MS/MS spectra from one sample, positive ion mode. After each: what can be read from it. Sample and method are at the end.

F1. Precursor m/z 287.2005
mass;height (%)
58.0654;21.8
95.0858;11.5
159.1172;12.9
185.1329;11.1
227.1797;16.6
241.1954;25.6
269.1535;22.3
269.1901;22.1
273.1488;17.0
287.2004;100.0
The ion is C19H27O2+. Estimated probability 0.99. Elutes at 18.9 min.

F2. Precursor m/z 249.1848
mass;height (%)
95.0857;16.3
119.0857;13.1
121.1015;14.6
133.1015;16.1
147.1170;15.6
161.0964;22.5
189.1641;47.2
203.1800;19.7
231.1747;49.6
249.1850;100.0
The ion is C16H25O2+. Estimated probability 1.00. Elutes at 19.1 min.

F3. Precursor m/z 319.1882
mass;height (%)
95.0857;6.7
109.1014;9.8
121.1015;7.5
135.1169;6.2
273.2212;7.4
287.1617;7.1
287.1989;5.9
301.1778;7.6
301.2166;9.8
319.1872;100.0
The ion is C17H28NaO4+. This ion alone may not settle the call. Estimated probability 0.91. Elutes at 18.9 min.

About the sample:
MS platform: Q Exactive HF
Run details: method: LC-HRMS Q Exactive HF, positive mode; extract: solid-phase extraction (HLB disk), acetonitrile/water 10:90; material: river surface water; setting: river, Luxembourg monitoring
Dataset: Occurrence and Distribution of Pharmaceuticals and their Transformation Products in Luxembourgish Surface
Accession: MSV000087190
